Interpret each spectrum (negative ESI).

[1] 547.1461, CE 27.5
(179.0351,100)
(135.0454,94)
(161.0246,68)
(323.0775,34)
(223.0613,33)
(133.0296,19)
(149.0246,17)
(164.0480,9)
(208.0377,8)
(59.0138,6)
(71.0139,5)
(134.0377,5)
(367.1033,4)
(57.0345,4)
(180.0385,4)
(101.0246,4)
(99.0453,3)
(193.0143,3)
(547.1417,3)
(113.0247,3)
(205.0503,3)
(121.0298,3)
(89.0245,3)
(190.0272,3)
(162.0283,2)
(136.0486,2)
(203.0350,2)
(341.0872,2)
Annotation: Composition C26H27O13-; not identified further.
Assigned peaks: 59.0138 = C2H3O2-; 71.0139 = C3H3O2-; 133.0296 = C8H5O2-; 135.0454 = C8H7O2-; 149.0246 = C8H5O3-; 161.0246 = C9H5O3-; 179.0351 = C9H7O4-; 223.0613 = C11H11O5-; 323.0775 = C15H15O8-; 367.1033 = C17H19O9- loss of C9H8O4; 547.1417 = precursor

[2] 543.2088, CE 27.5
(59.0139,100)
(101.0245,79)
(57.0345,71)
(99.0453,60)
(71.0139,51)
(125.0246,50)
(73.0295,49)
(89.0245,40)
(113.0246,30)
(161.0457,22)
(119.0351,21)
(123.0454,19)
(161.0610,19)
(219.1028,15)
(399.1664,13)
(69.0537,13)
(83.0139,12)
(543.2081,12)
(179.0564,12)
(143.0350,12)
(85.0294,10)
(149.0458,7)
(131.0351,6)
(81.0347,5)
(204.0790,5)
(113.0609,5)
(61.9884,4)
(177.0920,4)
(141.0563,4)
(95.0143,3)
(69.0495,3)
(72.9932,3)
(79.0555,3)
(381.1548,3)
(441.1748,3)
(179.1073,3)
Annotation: Composition C25H35O13-; not identified further.
Assigned peaks: 57.0345 = C3H5O-; 59.0139 = C2H3O2-; 71.0139 = C3H3O2-; 73.0295 = C3H5O2-; 81.0347 = C5H5O-; 83.0139 = C4H3O2-; 85.0294 = C4H5O2-; 89.0245 = C3H5O3-; 99.0453 = C5H7O2-; 101.0245 = C4H5O3-; 113.0246 = C5H5O3-; 113.0609 = C6H9O2-; 119.0351 = C4H7O4-; 123.0454 = C7H7O2-; 125.0246 = C6H5O3-; 131.0351 = C5H7O4-; 143.0350 = C6H7O4-; 149.0458 = C5H9O5-; 161.0457 = C6H9O5-; 161.0610 = C10H9O2-; 179.0564 = C6H11O6-; 219.1028 = C13H15O3-; 399.1664 = C19H27O9- loss of C6H8O4; 543.2081 = precursor

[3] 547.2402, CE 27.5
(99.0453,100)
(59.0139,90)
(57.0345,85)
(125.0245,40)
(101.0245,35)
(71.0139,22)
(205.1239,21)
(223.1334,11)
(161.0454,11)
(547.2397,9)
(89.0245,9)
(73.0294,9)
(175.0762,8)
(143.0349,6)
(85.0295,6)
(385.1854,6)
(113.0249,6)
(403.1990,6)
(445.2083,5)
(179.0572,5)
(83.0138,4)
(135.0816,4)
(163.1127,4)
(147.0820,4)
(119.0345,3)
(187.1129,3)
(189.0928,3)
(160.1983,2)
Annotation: Likely formula C25H40O13 ([M-H]-, ion C25H39O13-). Class: Saccharolipids.
Assigned peaks: 57.0345 = C3H5O-; 59.0139 = C2H3O2-; 71.0139 = C3H3O2-; 73.0294 = C3H5O2-; 83.0138 = C4H3O2-; 85.0295 = C4H5O2-; 89.0245 = C3H5O3-; 99.0453 = C5H7O2-; 101.0245 = C4H5O3-; 113.0249 = C5H5O3-; 125.0245 = C6H5O3-; 143.0349 = C6H7O4-; 161.0454 = C6H9O5-; 175.0762 = C11H11O2-; 179.0572 = C6H11O6-; 205.1239 = C13H17O2-; 403.1990 = C19H31O9- loss of C6H8O4; 445.2083 = C21H33O10- loss of C4H6O3; 547.2397 = precursor

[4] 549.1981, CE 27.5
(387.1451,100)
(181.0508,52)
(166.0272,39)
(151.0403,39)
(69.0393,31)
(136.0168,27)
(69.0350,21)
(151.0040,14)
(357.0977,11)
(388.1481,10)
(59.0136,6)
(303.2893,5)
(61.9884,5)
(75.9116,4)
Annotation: Likely formula C27H34O12 ([M-H]-, ion C27H33O12-). Class: Lignan glycosides.
Assigned peaks: 59.0136 = C2H3O2-; 69.0350 = C4H5O-; 136.0168 = C7H4O3-•; 151.0403 = C8H7O3-; 166.0272 = C8H6O4-•; 181.0508 = C9H9O4-; 357.0977 = C19H17O7- loss of C8H16O5; 387.1451 = C21H23O7- loss of C6H10O5
Structure candidates for C27H34O12 [M-H]-, most likely first: Eucommin A, COc1cc(C2OCC3C(c4cc(OC)c(OC5OC(CO)C(O)C(O)C5O)c(OC)c4)OCC23)ccc1O, p=16%; Isoeucommin A, COc1cc(C2OCC3C(c4cc(OC)c(O)c(OC)c4)OCC23)ccc1OC1OC(CO)C(O)C(O)C1O, p=6%; none of these, p=78%

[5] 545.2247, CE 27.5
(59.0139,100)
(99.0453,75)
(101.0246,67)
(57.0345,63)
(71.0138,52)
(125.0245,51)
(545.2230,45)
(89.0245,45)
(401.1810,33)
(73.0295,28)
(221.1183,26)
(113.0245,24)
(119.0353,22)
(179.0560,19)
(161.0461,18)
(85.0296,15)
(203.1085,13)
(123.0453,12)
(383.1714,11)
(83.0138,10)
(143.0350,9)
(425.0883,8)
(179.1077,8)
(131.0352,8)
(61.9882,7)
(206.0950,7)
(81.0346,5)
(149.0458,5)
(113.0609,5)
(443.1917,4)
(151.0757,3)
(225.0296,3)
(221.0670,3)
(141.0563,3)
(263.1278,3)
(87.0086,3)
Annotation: Likely formula C25H38O13 ([M-H]-, ion C25H37O13-).
Assigned peaks: 57.0345 = C3H5O-; 59.0139 = C2H3O2-; 71.0138 = C3H3O2-; 73.0295 = C3H5O2-; 81.0346 = C5H5O-; 83.0138 = C4H3O2-; 85.0296 = C4H5O2-; 89.0245 = C3H5O3-; 99.0453 = C5H7O2-; 101.0246 = C4H5O3-; 113.0245 = C5H5O3-; 113.0609 = C6H9O2-; 119.0353 = C4H7O4-; 123.0453 = C7H7O2-; 125.0245 = C6H5O3-; 131.0352 = C5H7O4-; 143.0350 = C6H7O4-; 149.0458 = C5H9O5-; 161.0461 = C6H9O5-; 179.0560 = C6H11O6-; 179.1077 = C11H15O2-; 203.1085 = C13H15O2-; 221.1183 = C13H17O3-; 383.1714 = C19H27O8- loss of C6H10O5; 545.2230 = precursor

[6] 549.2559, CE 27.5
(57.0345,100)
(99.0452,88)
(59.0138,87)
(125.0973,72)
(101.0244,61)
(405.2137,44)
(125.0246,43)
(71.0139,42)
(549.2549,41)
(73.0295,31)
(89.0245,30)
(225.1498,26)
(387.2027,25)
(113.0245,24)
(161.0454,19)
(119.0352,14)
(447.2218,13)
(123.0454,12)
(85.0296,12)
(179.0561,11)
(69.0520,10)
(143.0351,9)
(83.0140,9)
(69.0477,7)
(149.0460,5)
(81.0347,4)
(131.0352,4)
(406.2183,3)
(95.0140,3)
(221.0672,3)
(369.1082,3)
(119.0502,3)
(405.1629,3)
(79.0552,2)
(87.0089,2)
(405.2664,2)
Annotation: Composition C25H41O13-; not identified further.
Assigned peaks: 57.0345 = C3H5O-; 59.0138 = C2H3O2-; 71.0139 = C3H3O2-; 73.0295 = C3H5O2-; 81.0347 = C5H5O-; 83.0140 = C4H3O2-; 85.0296 = C4H5O2-; 89.0245 = C3H5O3-; 99.0452 = C5H7O2-; 101.0244 = C4H5O3-; 113.0245 = C5H5O3-; 119.0352 = C4H7O4-; 123.0454 = C7H7O2-; 125.0246 = C6H5O3-; 125.0973 = C8H13O-; 143.0351 = C6H7O4-; 149.0460 = C5H9O5-; 161.0454 = C6H9O5-; 179.0561 = C6H11O6-; 225.1498 = C13H21O3-; 387.2027 = C19H31O8- loss of C6H10O5; 405.2137 = C19H33O9- loss of C6H8O4; 549.2549 = precursor

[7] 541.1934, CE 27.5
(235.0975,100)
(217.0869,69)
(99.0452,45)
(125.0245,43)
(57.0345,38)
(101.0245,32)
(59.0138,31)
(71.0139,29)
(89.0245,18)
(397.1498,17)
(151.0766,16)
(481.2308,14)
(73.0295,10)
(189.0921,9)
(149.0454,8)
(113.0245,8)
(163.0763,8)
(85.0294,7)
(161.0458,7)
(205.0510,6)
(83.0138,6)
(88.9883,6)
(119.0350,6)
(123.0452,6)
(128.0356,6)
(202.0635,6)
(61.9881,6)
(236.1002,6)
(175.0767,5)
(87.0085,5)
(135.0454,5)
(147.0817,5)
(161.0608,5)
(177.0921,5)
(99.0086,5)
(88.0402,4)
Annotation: Composition C25H33O13-; not identified further.
Assigned peaks: 57.0345 = C3H5O-; 59.0138 = C2H3O2-; 71.0139 = C3H3O2-; 73.0295 = C3H5O2-; 83.0138 = C4H3O2-; 85.0294 = C4H5O2-; 87.0085 = C3H3O3-; 88.9883 = C2HO4-; 89.0245 = C3H5O3-; 99.0086 = C4H3O3-; 99.0452 = C5H7O2-; 101.0245 = C4H5O3-; 113.0245 = C5H5O3-; 119.0350 = C4H7O4-; 123.0452 = C7H7O2-; 125.0245 = C6H5O3-; 135.0454 = C8H7O2-; 147.0817 = C10H11O-; 149.0454 = C5H9O5-; 151.0766 = C9H11O2-; 161.0458 = C6H9O5-; 161.0608 = C10H9O2-; 163.0763 = C10H11O2-; 175.0767 = C11H11O2-; 177.0921 = C11H13O2-; 189.0921 = C12H13O2-; 205.0510 = C11H9O4-; 217.0869 = C13H13O3-; 235.0975 = C13H15O4-

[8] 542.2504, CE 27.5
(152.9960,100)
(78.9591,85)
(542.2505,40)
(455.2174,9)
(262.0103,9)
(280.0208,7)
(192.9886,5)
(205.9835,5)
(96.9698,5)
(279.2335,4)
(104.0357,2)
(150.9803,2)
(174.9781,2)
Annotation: Unassigned.

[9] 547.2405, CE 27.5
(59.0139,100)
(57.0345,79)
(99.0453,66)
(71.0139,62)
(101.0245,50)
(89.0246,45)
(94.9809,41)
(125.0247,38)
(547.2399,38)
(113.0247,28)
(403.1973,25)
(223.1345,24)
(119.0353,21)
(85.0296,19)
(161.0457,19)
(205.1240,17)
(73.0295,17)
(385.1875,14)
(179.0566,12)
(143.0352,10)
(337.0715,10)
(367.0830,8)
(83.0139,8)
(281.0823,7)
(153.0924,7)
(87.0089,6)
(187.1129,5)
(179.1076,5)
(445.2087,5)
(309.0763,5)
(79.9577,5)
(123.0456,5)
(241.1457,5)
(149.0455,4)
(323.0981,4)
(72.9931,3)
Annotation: Likely formula C25H40O13 ([M-H]-, ion C25H39O13-). Class: Saccharolipids.
Assigned peaks: 57.0345 = C3H5O-; 59.0139 = C2H3O2-; 71.0139 = C3H3O2-; 73.0295 = C3H5O2-; 83.0139 = C4H3O2-; 85.0296 = C4H5O2-; 87.0089 = C3H3O3-; 89.0246 = C3H5O3-; 99.0453 = C5H7O2-; 101.0245 = C4H5O3-; 113.0247 = C5H5O3-; 119.0353 = C4H7O4-; 123.0456 = C7H7O2-; 125.0247 = C6H5O3-; 143.0352 = C6H7O4-; 153.0924 = C9H13O2-; 161.0457 = C6H9O5-; 179.0566 = C6H11O6-; 179.1076 = C11H15O2-; 187.1129 = C13H15O-; 205.1240 = C13H17O2-; 223.1345 = C13H19O3-; 241.1457 = C13H21O4-; 281.0823 = C17H13O4-; 385.1875 = C19H29O8- loss of C6H10O5; 403.1973 = C19H31O9- loss of C6H8O4; 445.2087 = C21H33O10- loss of C4H6O3; 547.2399 = precursor

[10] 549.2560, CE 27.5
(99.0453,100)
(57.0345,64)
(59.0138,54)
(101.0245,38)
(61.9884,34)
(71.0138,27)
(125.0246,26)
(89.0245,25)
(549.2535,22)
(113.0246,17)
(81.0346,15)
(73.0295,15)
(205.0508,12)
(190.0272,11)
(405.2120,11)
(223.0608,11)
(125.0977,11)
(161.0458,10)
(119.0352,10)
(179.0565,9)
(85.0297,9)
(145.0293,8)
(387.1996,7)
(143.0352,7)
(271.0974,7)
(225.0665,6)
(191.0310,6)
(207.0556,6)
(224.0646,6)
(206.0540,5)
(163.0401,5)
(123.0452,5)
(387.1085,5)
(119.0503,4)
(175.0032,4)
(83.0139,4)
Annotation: Composition C25H41O13-; not identified further.
Assigned peaks: 57.0345 = C3H5O-; 59.0138 = C2H3O2-; 71.0138 = C3H3O2-; 73.0295 = C3H5O2-; 81.0346 = C5H5O-; 83.0139 = C4H3O2-; 85.0297 = C4H5O2-; 89.0245 = C3H5O3-; 99.0453 = C5H7O2-; 101.0245 = C4H5O3-; 113.0246 = C5H5O3-; 119.0352 = C4H7O4-; 119.0503 = C8H7O-; 123.0452 = C7H7O2-; 125.0246 = C6H5O3-; 125.0977 = C8H13O-; 143.0352 = C6H7O4-; 145.0293 = C9H5O2-; 161.0458 = C6H9O5-; 163.0401 = C9H7O3-; 179.0565 = C6H11O6-; 190.0272 = C10H6O4-•; 205.0508 = C11H9O4-; 223.0608 = C11H11O5-; 271.0974 = C16H15O4-; 549.2535 = precursor

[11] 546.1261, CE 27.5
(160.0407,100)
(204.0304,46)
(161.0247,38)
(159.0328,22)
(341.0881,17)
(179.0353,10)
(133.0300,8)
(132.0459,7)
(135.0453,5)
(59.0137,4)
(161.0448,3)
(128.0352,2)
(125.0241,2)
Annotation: Unknown.

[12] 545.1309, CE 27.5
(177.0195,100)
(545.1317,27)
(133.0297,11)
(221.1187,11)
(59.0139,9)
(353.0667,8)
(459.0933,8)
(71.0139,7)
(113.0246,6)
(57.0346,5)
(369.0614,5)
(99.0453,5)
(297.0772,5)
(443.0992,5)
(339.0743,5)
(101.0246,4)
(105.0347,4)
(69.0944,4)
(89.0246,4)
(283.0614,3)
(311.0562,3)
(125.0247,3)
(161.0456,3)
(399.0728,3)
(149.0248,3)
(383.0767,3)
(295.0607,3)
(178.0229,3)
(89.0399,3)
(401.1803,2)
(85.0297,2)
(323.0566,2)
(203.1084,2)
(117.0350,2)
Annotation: Tentative composition C26H25O13-.
Assigned peaks: 57.0346 = C3H5O-; 59.0139 = C2H3O2-; 71.0139 = C3H3O2-; 99.0453 = C5H7O2-; 101.0246 = C4H5O3-; 113.0246 = C5H5O3-; 133.0297 = C8H5O2-; 177.0195 = C9H5O4-; 221.1187 = C13H17O3-; 297.0772 = C17H13O5-; 353.0667 = C19H13O7- loss of C7H12O6; 369.0614 = C19H13O8- loss of C7H12O5; 443.0992 = C22H19O10- loss of C4H6O3; 459.0933 = C22H19O11- loss of C4H6O2; 545.1317 = precursor

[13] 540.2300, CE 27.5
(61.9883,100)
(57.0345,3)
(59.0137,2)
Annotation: The ion is best explained as C22H38NO14-.

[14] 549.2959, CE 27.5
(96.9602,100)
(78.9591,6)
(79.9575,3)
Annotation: Not annotated.

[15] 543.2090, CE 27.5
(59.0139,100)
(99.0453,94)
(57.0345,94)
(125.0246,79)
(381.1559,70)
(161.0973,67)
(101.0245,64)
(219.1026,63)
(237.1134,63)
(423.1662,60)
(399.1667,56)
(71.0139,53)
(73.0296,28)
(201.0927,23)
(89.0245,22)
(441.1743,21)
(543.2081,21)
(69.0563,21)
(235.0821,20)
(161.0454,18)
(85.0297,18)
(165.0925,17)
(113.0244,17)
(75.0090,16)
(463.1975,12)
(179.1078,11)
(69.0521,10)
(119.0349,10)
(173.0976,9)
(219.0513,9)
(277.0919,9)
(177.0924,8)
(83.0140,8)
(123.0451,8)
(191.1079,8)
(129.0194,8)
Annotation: Composition C25H35O13-; not identified further.
Assigned peaks: 57.0345 = C3H5O-; 59.0139 = C2H3O2-; 71.0139 = C3H3O2-; 73.0296 = C3H5O2-; 75.0090 = C2H3O3-; 83.0140 = C4H3O2-; 85.0297 = C4H5O2-; 89.0245 = C3H5O3-; 99.0453 = C5H7O2-; 101.0245 = C4H5O3-; 113.0244 = C5H5O3-; 119.0349 = C4H7O4-; 123.0451 = C7H7O2-; 125.0246 = C6H5O3-; 129.0194 = C5H5O4-; 161.0454 = C6H9O5-; 161.0973 = C11H13O-; 165.0925 = C10H13O2-; 173.0976 = C12H13O-; 177.0924 = C11H13O2-; 179.1078 = C11H15O2-; 191.1079 = C12H15O2-; 201.0927 = C13H13O2-; 219.0513 = C8H11O7-; 219.1026 = C13H15O3-; 235.0821 = C9H15O7-; 237.1134 = C13H17O4-; 381.1559 = C19H25O8- loss of C6H10O5; 399.1667 = C19H27O9- loss of C6H8O4; 423.1662 = C21H27O9- loss of C4H8O4; 463.1975 = C24H31O9- loss of CH4O4; 543.2081 = precursor

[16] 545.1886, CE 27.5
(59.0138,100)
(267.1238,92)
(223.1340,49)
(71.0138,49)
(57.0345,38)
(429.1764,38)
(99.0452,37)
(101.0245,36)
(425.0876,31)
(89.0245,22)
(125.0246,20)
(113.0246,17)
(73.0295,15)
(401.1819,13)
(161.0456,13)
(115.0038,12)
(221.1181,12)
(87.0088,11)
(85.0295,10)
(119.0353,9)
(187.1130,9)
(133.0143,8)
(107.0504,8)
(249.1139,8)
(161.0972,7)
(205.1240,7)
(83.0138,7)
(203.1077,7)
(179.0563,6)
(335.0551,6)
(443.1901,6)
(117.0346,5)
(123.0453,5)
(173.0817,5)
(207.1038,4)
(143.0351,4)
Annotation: Likely formula C24H34O14 ([M-H]-, ion C24H33O14-).
Assigned peaks: 57.0345 = C3H5O-; 59.0138 = C2H3O2-; 71.0138 = C3H3O2-; 73.0295 = C3H5O2-; 83.0138 = C4H3O2-; 85.0295 = C4H5O2-; 87.0088 = C3H3O3-; 89.0245 = C3H5O3-; 99.0452 = C5H7O2-; 101.0245 = C4H5O3-; 107.0504 = C7H7O-; 113.0246 = C5H5O3-; 115.0038 = C4H3O4-; 117.0346 = C8H5O-; 119.0353 = C4H7O4-; 123.0453 = C7H7O2-; 125.0246 = C6H5O3-; 133.0143 = C4H5O5-; 143.0351 = C6H7O4-; 161.0456 = C6H9O5-; 161.0972 = C11H13O-; 173.0817 = C8H13O4-; 179.0563 = C6H11O6-; 187.1130 = C13H15O-; 203.1077 = C13H15O2-; 205.1240 = C13H17O2-; 207.1038 = C12H15O3-; 221.1181 = C13H17O3-; 223.1340 = C13H19O3-; 249.1139 = C14H17O4-; 267.1238 = C14H19O5-; 401.1819 = C19H29O9- loss of C5H4O5; 429.1764 = C20H29O10- loss of C4H4O4

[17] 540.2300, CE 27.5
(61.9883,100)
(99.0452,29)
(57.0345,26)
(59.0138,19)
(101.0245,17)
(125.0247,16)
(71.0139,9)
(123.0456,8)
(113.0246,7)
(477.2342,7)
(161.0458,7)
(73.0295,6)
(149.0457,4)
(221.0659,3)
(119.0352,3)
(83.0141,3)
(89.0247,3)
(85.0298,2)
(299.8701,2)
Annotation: Level 4: C22H38NO14-.
Assigned peaks: 57.0345 = C3H5O-; 59.0138 = C2H3O2-; 71.0139 = C3H3O2-; 73.0295 = C3H5O2-; 99.0452 = C5H7O2-; 101.0245 = C4H5O3-; 113.0246 = C5H5O3-; 123.0456 = C7H7O2-; 125.0247 = C6H5O3-; 161.0458 = C6H9O5-

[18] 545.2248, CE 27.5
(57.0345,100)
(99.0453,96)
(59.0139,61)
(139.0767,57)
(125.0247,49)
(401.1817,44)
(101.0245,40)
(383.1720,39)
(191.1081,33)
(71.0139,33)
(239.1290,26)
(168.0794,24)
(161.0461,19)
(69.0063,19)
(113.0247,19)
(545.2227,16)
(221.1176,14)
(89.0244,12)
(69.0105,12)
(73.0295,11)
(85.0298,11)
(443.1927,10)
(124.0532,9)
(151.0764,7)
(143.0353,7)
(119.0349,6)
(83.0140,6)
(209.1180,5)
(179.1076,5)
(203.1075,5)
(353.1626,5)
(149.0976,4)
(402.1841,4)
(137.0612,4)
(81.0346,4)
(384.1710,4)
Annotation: Composition C25H37O13-; not identified further.
Assigned peaks: 57.0345 = C3H5O-; 59.0139 = C2H3O2-; 71.0139 = C3H3O2-; 73.0295 = C3H5O2-; 83.0140 = C4H3O2-; 85.0298 = C4H5O2-; 89.0244 = C3H5O3-; 99.0453 = C5H7O2-; 101.0245 = C4H5O3-; 113.0247 = C5H5O3-; 119.0349 = C4H7O4-; 125.0247 = C6H5O3-; 137.0612 = C8H9O2-; 139.0767 = C8H11O2-; 143.0353 = C6H7O4-; 149.0976 = C10H13O-; 151.0764 = C9H11O2-; 161.0461 = C6H9O5-; 168.0794 = C9H12O3-•; 179.1076 = C11H15O2-; 191.1081 = C12H15O2-; 203.1075 = C13H15O2-; 209.1180 = C12H17O3-; 239.1290 = C13H19O4-; 383.1720 = C19H27O8- loss of C6H10O5; 401.1817 = C19H29O9- loss of C6H8O4; 443.1927 = C21H31O10- loss of C4H6O3; 545.2227 = precursor
